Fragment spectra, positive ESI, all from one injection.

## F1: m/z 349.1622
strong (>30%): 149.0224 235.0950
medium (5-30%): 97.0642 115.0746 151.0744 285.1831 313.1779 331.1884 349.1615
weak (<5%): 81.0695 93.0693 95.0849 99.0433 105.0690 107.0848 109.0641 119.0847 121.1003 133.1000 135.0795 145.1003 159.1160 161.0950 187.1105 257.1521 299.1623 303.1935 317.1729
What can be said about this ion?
Composition C19H25O6+; not identified further. Estimated probability 0.98. Retention 479 s.
Assigned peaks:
- 81.0695 C6H9+
- 97.0642 C6H9O+
- 99.0433 C5H7O2+
- 107.0848 C8H11+
- 115.0746 C6H11O2+
- 119.0847 C9H11+
- 121.1003 C9H13+
- 133.1000 C10H13+
- 135.0795 C9H11O+
- 145.1003 C11H13+
- 149.0224 C8H5O3+
- 151.0744 C9H11O2+ loss of C10H14O4
- 159.1160 C12H15+ loss of C7H10O6
- 161.0950 C11H13O+ loss of C8H12O5
- 187.1105 C13H15O+ loss of C6H10O5
- 235.0950 C13H15O4+ loss of C6H10O2
- 257.1521 C17H21O2+ loss of C2H4O4
- 349.1615 precursor

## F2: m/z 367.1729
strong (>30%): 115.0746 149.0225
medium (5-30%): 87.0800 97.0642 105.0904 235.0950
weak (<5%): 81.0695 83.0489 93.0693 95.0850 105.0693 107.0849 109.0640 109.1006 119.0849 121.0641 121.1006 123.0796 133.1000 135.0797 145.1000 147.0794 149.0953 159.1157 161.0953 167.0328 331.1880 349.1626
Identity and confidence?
Likely formula C19H26O7 ([M+H]+, ion C19H27O7+). Estimated probability 0.94. Retention 479 s.
Assigned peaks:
- 87.0800 C5H11O+
- 97.0642 C6H9O+
- 105.0904 C5H13O2+
- 115.0746 C6H11O2+
- 149.0225 C8H5O3+
- 235.0950 C13H15O4+ loss of C6H12O3

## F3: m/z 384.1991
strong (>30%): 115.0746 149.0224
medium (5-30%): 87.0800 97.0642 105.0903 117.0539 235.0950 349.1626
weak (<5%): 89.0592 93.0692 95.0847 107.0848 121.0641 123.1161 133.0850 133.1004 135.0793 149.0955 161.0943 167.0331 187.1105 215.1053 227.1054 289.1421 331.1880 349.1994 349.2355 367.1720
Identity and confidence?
Likely formula C19H26O7 ([M+NH4]+, ion C19H30NO7+). Estimated probability 0.98. Retention 480 s.
Assigned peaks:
- 87.0800 C5H11O+
- 97.0642 C6H9O+
- 105.0903 C5H13O2+
- 115.0746 C6H11O2+
- 117.0539 C5H9O3+
- 149.0224 C8H5O3+
- 235.0950 C13H15O4+ loss of C6H15NO3
- 349.1626 C19H25O6+ loss of H2O + NH3

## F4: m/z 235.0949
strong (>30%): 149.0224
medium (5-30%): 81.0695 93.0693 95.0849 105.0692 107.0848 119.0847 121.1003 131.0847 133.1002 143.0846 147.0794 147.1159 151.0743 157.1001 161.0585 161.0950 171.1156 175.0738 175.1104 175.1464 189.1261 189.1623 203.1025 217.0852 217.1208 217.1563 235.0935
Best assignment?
Composition C13H15O4+; not identified further. Estimated probability 0.98. May be an in-source fragment of F1. Retention 480 s.
Assigned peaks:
- 81.0695 C6H9+ loss of C7H6O4
- 93.0693 C7H9+ loss of C6H6O4
- 95.0849 C7H11+ loss of C6H4O4
- 105.0692 C8H9+ loss of C5H6O4
- 107.0848 C8H11+ loss of C5H4O4
- 119.0847 C9H11+ loss of C4H4O4
- 121.1003 C9H13+ loss of C4H2O4
- 131.0847 C10H11+ loss of C3H4O4
- 133.1002 C10H13+ loss of C3H2O4
- 143.0846 C11H11+ loss of C2H4O4
- 147.0794 C10H11O+ loss of C3H4O3
- 147.1159 C11H15+ loss of C2O4
- 149.0224 C8H5O3+ loss of C5H10O
- 151.0743 C9H11O2+ loss of C4H4O2
- 157.1001 C12H13+ loss of CH2O4
- 161.0585 C10H9O2+ loss of C3H6O2
- 161.0950 C11H13O+ loss of C2H2O3
- 175.0738 C11H11O2+ loss of C2H4O2
- 217.0852 C13H13O3+ loss of H2O
- 235.0935 precursor

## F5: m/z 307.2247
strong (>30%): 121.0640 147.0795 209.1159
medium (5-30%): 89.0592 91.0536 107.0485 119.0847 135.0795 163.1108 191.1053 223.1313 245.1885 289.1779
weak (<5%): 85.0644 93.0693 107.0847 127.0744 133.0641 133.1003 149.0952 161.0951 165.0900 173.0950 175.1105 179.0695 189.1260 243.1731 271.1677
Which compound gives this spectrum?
Composition C19H31O3+; not identified further. Estimated probability 1.00. Retention 482 s.
Assigned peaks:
- 91.0536 C7H7+
- 107.0485 C7H7O+
- 119.0847 C9H11+ loss of C10H20O3
- 121.0640 C8H9O+ loss of C11H22O2
- 135.0795 C9H11O+ loss of C10H20O2
- 147.0795 C10H11O+ loss of C9H20O2
- 161.0951 C11H13O+ loss of C8H18O2
- 163.1108 C11H15O+ loss of C8H16O2
- 165.0900 C10H13O2+ loss of C9H18O
- 191.1053 C12H15O2+ loss of C7H16O
- 209.1159 C12H17O3+ loss of C7H14
- 223.1313 C13H19O3+ loss of C6H12
- 243.1731 C17H23O+ loss of C2H8O2
- 245.1885 C17H25O+ loss of C2H6O2

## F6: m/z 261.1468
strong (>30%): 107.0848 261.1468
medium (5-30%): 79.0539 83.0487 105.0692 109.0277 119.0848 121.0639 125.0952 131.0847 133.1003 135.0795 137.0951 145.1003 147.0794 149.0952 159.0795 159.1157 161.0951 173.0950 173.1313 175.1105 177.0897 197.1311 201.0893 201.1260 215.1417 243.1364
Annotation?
Composition C16H21O3+; not identified further. Estimated probability 1.00. Retention 482 s.
Assigned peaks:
- 79.0539 C6H7+ loss of C10H14O3
- 83.0487 C5H7O+ loss of C11H14O2
- 105.0692 C8H9+ loss of C8H12O3
- 107.0848 C8H11+ loss of C8H10O3
- 109.0277 C6H5O2+ loss of C10H16O
- 119.0848 C9H11+ loss of C7H10O3
- 121.0639 C8H9O+ loss of C8H12O2
- 125.0952 C8H13O+ loss of C8H8O2
- 131.0847 C10H11+ loss of C6H10O3
- 133.1003 C10H13+ loss of C6H8O3
- 135.0795 C9H11O+ loss of C7H10O2
- 137.0951 C9H13O+ loss of C7H8O2
- 145.1003 C11H13+ loss of C5H8O3
- 147.0794 C10H11O+ loss of C6H10O2
- 149.0952 C10H13O+ loss of C6H8O2
- 159.0795 C11H11O+ loss of C5H10O2
- 159.1157 C12H15+ loss of C4H6O3
- 161.0951 C11H13O+ loss of C5H8O2
- 173.0950 C12H13O+ loss of C4H8O2
- 173.1313 C13H17+ loss of C3H4O3
- 175.1105 C12H15O+ loss of C4H6O2
- 177.0897 C11H13O2+ loss of C5H8O
- 197.1311 C15H17+ loss of CH2O2 + H2O
- 201.0893 C13H13O2+ loss of C3H8O
- 201.1260 C14H17O+ loss of C2H4O2
- 215.1417 C15H19O+ loss of CH2O2
- 243.1364 C16H19O2+ loss of H2O
- 261.1468 precursor

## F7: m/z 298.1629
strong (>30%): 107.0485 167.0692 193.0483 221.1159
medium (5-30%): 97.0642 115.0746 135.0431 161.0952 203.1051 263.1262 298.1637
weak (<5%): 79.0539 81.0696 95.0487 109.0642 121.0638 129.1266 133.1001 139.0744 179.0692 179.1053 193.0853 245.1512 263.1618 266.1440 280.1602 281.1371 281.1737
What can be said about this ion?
Composition C15H24NO5+; not identified further. Estimated probability 1.00. Retention 482 s.
Assigned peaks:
- 97.0642 C6H9O+
- 107.0485 C7H7O+ loss of C8H17NO4
- 115.0746 C6H11O2+ loss of C9H13NO3
- 135.0431 C8H7O2+ loss of C7H17NO3
- 139.0744 C8H11O2+ loss of C7H13NO3
- 161.0952 C11H13O+ loss of C4H11NO4
- 167.0692 C9H11O3+ loss of C6H13NO2
- 179.0692 C10H11O3+ loss of C5H13NO2
- 203.1051 C13H15O2+ loss of C2H9NO3
- 221.1159 C13H17O3+ loss of C2H7NO2
- 263.1262 C15H19O4+ loss of H2O + NH3
- 298.1637 precursor

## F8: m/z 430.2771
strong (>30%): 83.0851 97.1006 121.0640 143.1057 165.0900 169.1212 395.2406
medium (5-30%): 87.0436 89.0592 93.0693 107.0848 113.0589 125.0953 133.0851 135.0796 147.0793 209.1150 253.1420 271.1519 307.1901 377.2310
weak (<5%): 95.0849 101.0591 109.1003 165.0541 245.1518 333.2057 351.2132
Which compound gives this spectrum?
Likely formula C22H36O7 ([M+NH4]+, ion C22H40NO7+). Estimated probability 0.98. Retention 483 s.
Assigned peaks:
- 83.0851 C6H11+
- 87.0436 C4H7O2+
- 89.0592 C4H9O2+
- 93.0693 C7H9+
- 95.0849 C7H11+
- 97.1006 C7H13+
- 101.0591 C5H9O2+
- 107.0848 C8H11+
- 109.1003 C8H13+
- 113.0589 C6H9O2+
- 121.0640 C8H9O+
- 125.0953 C8H13O+
- 133.0851 C6H13O3+
- 135.0796 C9H11O+
- 143.1057 C8H15O2+
- 147.0793 C10H11O+
- 165.0541 C9H9O3+
- 165.0900 C10H13O2+
- 169.1212 C10H17O2+
- 209.1150 C12H17O3+
- 253.1420 C14H21O4+ loss of C8H19NO3
- 271.1519 C14H23O5+ loss of C8H17NO2
- 395.2406 C22H35O6+ loss of H2O + NH3

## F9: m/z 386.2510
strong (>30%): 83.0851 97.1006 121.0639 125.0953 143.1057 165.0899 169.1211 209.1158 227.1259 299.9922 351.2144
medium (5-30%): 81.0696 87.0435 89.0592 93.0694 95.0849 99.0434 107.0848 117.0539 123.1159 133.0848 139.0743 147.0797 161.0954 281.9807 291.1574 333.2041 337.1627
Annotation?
Likely formula C20H32O6 ([M+NH4]+, ion C20H36NO6+). Estimated probability 0.96. Retention 484 s.
Assigned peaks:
- 81.0696 C6H9+
- 83.0851 C6H11+
- 87.0435 C4H7O2+
- 89.0592 C4H9O2+
- 93.0694 C7H9+
- 95.0849 C7H11+
- 97.1006 C7H13+
- 99.0434 C5H7O2+
- 107.0848 C8H11+
- 117.0539 C5H9O3+
- 121.0639 C8H9O+
- 123.1159 C9H15+
- 125.0953 C8H13O+
- 133.0848 C6H13O3+
- 139.0743 C8H11O2+
- 143.1057 C8H15O2+
- 147.0797 C10H11O+
- 161.0954 C11H13O+
- 165.0899 C10H13O2+
- 169.1211 C10H17O2+
- 209.1158 C12H17O3+ loss of C8H19NO3
- 227.1259 C12H19O4+ loss of C8H17NO2
- 291.1574 C17H23O4+ loss of C3H13NO2
- 333.2041 C20H29O4+ loss of 2 H2O + NH3
- 351.2144 C20H31O5+ loss of H2O + NH3

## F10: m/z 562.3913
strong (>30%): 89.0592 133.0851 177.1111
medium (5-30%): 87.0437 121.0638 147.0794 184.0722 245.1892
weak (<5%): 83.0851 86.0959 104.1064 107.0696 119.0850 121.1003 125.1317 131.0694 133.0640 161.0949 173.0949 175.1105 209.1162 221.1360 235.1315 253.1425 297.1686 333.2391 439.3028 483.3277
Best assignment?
Likely formula C29H52O9 ([M+NH4]+, ion C29H56NO9+). Estimated probability 0.97. Retention 485 s.
Assigned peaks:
- 83.0851 C6H11+
- 87.0437 C4H7O2+
- 89.0592 C4H9O2+
- 121.0638 C8H9O+
- 125.1317 C9H17+
- 133.0851 C6H13O3+
- 147.0794 C10H11O+
- 161.0949 C11H13O+
- 177.1111 C8H17O4+
- 184.0722 C9H12O4+•
- 209.1162 C12H17O3+
- 221.1360 C10H21O5+
- 245.1892 C17H25O+

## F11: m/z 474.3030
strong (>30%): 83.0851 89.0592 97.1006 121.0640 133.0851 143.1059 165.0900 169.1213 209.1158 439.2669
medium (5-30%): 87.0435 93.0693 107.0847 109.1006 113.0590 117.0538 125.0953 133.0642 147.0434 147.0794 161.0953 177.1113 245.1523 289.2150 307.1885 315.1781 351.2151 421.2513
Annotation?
Likely formula C24H40O8 ([M+NH4]+, ion C24H44NO8+). Estimated probability 0.97. Retention 486 s.
Assigned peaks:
- 83.0851 C6H11+
- 87.0435 C4H7O2+
- 89.0592 C4H9O2+
- 93.0693 C7H9+
- 97.1006 C7H13+
- 107.0847 C8H11+
- 109.1006 C8H13+
- 113.0590 C6H9O2+
- 117.0538 C5H9O3+
- 121.0640 C8H9O+
- 125.0953 C8H13O+
- 133.0642 C9H9O+
- 133.0851 C6H13O3+
- 143.1059 C8H15O2+
- 147.0434 C9H7O2+
- 147.0794 C10H11O+
- 161.0953 C11H13O+
- 165.0900 C10H13O2+
- 169.1213 C10H17O2+
- 177.1113 C8H17O4+
- 209.1158 C12H17O3+
- 245.1523 C16H21O2+
- 315.1781 C16H27O6+ loss of C8H17NO2
- 439.2669 C24H39O7+ loss of H2O + NH3

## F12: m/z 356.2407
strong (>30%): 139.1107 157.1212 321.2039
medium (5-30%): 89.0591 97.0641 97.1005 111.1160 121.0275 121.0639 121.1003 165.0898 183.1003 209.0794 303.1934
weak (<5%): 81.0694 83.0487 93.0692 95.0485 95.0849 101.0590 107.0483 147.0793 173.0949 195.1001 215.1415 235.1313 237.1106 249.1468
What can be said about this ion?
Likely formula C19H30O5 ([M+NH4]+, ion C19H34NO5+). Estimated probability 0.95. Retention 487 s.
Assigned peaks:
- 97.0641 C6H9O+
- 97.1005 C7H13+
- 111.1160 C8H15+
- 121.0275 C7H5O2+
- 121.0639 C8H9O+
- 121.1003 C9H13+
- 139.1107 C9H15O+
- 147.0793 C10H11O+
- 157.1212 C9H17O2+ loss of C10H17NO3
- 165.0898 C10H13O2+ loss of C9H21NO3
- 183.1003 C10H15O3+ loss of C9H19NO2
- 195.1001 C11H15O3+ loss of C8H19NO2
- 303.1934 C19H27O3+ loss of 2 H2O + NH3
- 321.2039 C19H29O4+ loss of H2O + NH3

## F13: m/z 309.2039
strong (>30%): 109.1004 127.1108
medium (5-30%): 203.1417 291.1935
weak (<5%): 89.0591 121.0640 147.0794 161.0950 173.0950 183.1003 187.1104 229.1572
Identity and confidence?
Composition C18H29O4+; not identified further. Estimated probability 0.99. Retention 488 s.
Assigned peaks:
- 109.1004 C8H13+
- 127.1108 C8H15O+ loss of C10H14O3
- 203.1417 C14H19O+ loss of C4H10O3
- 291.1935 C18H27O3+ loss of H2O

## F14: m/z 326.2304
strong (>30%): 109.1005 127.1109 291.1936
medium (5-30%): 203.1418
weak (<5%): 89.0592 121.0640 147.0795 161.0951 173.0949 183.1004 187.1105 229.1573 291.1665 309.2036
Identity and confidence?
Composition C18H32NO4+; not identified further. Estimated probability 1.00. Retention 488 s.
Assigned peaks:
- 109.1005 C8H13+
- 127.1109 C8H15O+ loss of C10H17NO3
- 183.1004 C10H15O3+ loss of C8H17NO
- 291.1936 C18H27O3+ loss of H2O + NH3
- 309.2036 C18H29O4+ loss of NH3

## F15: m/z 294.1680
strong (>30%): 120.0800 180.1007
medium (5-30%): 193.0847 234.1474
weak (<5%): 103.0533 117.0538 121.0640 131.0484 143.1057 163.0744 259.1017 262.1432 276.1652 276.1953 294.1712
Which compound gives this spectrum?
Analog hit: 3-hydroxypentanoyl phenylalanine | CCC(O)CC(=O)NC(Cc1ccccc1)C(=O)O | [M+H]+ | delta +28.0313 | +C2H4. That gives C16H23NO4 ([M+H]+). The scaffold is a hypothesis. Retention 490 s.
Assigned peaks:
- 103.0533 C8H7+ loss of C8H17NO4
- 120.0800 C8H10N+ loss of C8H14O4
- 121.0640 C8H9O+ loss of C8H15NO3
- 131.0484 C9H7O+ loss of C7H17NO3
- 163.0744 C10H11O2+ loss of C6H13NO2
- 180.1007 C10H14NO2+ loss of C6H10O2
- 234.1474 C14H20NO2+ loss of C2H4O2
- 294.1712 precursor

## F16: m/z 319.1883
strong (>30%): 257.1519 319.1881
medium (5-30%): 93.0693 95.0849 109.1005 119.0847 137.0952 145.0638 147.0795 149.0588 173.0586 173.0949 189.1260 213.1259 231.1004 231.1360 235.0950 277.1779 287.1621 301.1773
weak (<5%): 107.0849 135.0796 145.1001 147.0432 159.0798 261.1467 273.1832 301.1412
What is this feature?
Composition C19H27O4+; not identified further. Estimated probability 1.00. Retention 490 s.
Assigned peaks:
- 93.0693 C7H9+
- 95.0849 C7H11+
- 107.0849 C8H11+
- 109.1005 C8H13+
- 119.0847 C9H11+
- 135.0796 C9H11O+ loss of C10H16O3
- 137.0952 C9H13O+ loss of C10H14O3
- 145.0638 C10H9O+ loss of C9H18O3
- 145.1001 C11H13+ loss of C8H14O4
- 147.0432 C9H7O2+ loss of C10H20O2
- 147.0795 C10H11O+ loss of C9H16O3
- 149.0588 C9H9O2+ loss of C10H18O2
- 159.0798 C11H11O+ loss of C8H16O3
- 173.0586 C11H9O2+ loss of C8H18O2
- 173.0949 C12H13O+ loss of C7H14O3
- 189.1260 C13H17O+ loss of C6H10O3
- 213.1259 C15H17O+ loss of C4H10O3
- 231.1004 C14H15O3+ loss of C5H12O
- 231.1360 C15H19O2+ loss of C4H8O2
- 235.0950 C13H15O4+ loss of C6H12
- 257.1519 C17H21O2+ loss of C2H6O2
- 261.1467 C16H21O3+ loss of C3H6O
- 273.1832 C18H25O2+ loss of CH2O2
- 277.1779 C17H25O3+ loss of C2H2O
- 287.1621 C18H23O3+ loss of CH4O
- 301.1773 C19H25O3+ loss of H2O
- 319.1881 precursor

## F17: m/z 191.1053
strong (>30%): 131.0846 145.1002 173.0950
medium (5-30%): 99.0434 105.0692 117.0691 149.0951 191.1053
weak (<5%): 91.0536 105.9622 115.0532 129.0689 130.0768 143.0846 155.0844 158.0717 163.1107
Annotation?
Composition C12H15O2+; not identified further. Estimated probability 1.00. Retention 493 s.
Assigned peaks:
- 99.0434 C5H7O2+ loss of C7H8
- 105.0692 C8H9+ loss of C4H6O2
- 117.0691 C9H9+ loss of C3H6O2
- 131.0846 C10H11+ loss of C2H4O2
- 145.1002 C11H13+ loss of CH2O2
- 149.0951 C10H13O+ loss of C2H2O
- 173.0950 C12H13O+ loss of H2O
- 191.1053 precursor

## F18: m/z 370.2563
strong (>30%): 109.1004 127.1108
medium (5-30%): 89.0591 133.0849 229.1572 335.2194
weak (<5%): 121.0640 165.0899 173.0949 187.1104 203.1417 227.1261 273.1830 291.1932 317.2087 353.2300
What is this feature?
Composition C20H36NO5+; not identified further. Estimated probability 1.00. Retention 494 s.
Assigned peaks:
- 109.1004 C8H13+
- 121.0640 C8H9O+
- 127.1108 C8H15O+
- 227.1261 C12H19O4+ loss of C8H17NO
- 335.2194 C20H31O4+ loss of H2O + NH3
- 353.2300 C20H33O5+ loss of NH3

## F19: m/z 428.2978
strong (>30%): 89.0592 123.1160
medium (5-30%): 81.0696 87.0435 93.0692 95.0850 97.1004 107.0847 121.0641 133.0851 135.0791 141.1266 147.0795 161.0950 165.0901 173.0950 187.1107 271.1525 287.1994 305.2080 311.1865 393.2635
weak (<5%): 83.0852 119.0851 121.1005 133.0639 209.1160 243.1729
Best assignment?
Likely formula C23H38O6 ([M+NH4]+, ion C23H42NO6+). Estimated probability 0.98. Retention 494 s.
Assigned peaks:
- 81.0696 C6H9+
- 83.0852 C6H11+
- 87.0435 C4H7O2+
- 93.0692 C7H9+
- 95.0850 C7H11+
- 97.1004 C7H13+
- 107.0847 C8H11+
- 119.0851 C9H11+
- 121.0641 C8H9O+
- 121.1005 C9H13+
- 123.1160 C9H15+
- 133.0639 C9H9O+
- 135.0791 C9H11O+
- 141.1266 C9H17O+
- 147.0795 C10H11O+
- 161.0950 C11H13O+
- 165.0901 C10H13O2+
- 173.0950 C12H13O+
- 187.1107 C13H15O+
- 209.1160 C12H17O3+
- 271.1525 C14H23O5+ loss of C9H19NO

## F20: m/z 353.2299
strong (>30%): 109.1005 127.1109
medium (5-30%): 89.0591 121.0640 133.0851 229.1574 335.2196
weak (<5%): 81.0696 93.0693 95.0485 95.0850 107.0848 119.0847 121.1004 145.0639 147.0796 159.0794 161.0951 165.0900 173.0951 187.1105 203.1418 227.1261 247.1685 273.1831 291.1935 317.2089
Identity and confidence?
Composition C20H33O5+; not identified further. Estimated probability 1.00. Retention 495 s.
Assigned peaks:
- 109.1005 C8H13+
- 121.0640 C8H9O+
- 127.1109 C8H15O+
- 165.0900 C10H13O2+ loss of C10H20O3
- 187.1105 C13H15O+ loss of C7H18O4
- 335.2196 C20H31O4+ loss of H2O

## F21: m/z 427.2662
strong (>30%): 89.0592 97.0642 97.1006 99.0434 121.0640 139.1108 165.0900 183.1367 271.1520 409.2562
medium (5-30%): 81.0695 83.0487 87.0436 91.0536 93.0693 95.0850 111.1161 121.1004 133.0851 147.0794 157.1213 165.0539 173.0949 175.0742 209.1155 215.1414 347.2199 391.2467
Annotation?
Composition C23H39O7+; not identified further. Estimated probability 0.99. Retention 498 s.
Assigned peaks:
- 81.0695 C6H9+
- 83.0487 C5H7O+
- 87.0436 C4H7O2+
- 89.0592 C4H9O2+
- 91.0536 C7H7+
- 93.0693 C7H9+
- 95.0850 C7H11+
- 97.0642 C6H9O+
- 97.1006 C7H13+
- 99.0434 C5H7O2+
- 111.1161 C8H15+
- 121.0640 C8H9O+
- 121.1004 C9H13+
- 133.0851 C6H13O3+
- 139.1108 C9H15O+
- 147.0794 C10H11O+
- 157.1213 C9H17O2+
- 165.0539 C9H9O3+
- 165.0900 C10H13O2+
- 173.0949 C12H13O+
- 175.0742 C11H11O2+
- 183.1367 C11H19O2+
- 209.1155 C12H17O3+
- 215.1414 C15H19O+
- 271.1520 C14H23O5+ loss of C9H16O2
- 347.2199 C21H31O4+ loss of C2H8O3
- 409.2562 C23H37O6+ loss of H2O

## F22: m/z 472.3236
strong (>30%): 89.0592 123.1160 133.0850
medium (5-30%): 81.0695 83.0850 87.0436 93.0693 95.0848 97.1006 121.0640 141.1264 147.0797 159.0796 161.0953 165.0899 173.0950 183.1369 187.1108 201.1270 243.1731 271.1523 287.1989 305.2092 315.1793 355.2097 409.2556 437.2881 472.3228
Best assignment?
Likely formula C25H42O7 ([M+NH4]+, ion C25H46NO7+). Estimated probability 0.96. Retention 498 s.
Assigned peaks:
- 81.0695 C6H9+
- 83.0850 C6H11+
- 87.0436 C4H7O2+
- 93.0693 C7H9+
- 95.0848 C7H11+
- 97.1006 C7H13+
- 121.0640 C8H9O+
- 123.1160 C9H15+
- 141.1264 C9H17O+
- 147.0797 C10H11O+
- 159.0796 C11H11O+
- 161.0953 C11H13O+
- 165.0899 C10H13O2+
- 173.0950 C12H13O+
- 183.1369 C11H19O2+
- 187.1108 C13H15O+
- 201.1270 C14H17O+
- 243.1731 C17H23O+
- 271.1523 C14H23O5+
- 355.2097 C19H31O6+ loss of C6H15NO
- 409.2556 C23H37O6+ loss of C2H9NO
- 437.2881 C25H41O6+ loss of H2O + NH3
- 472.3228 precursor

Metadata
Source given for the study: environmental samples
Mass spectrometer: Q Exactive
Extract: PPL solid-phase extraction
Bloom: 3
Setting: BEAST 2018 mesocosm experiment
Material: seawater dissolved organic matter
Dataset: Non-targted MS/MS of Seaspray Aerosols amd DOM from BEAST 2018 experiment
Keywords: DOM, Seaspray, Aerosol
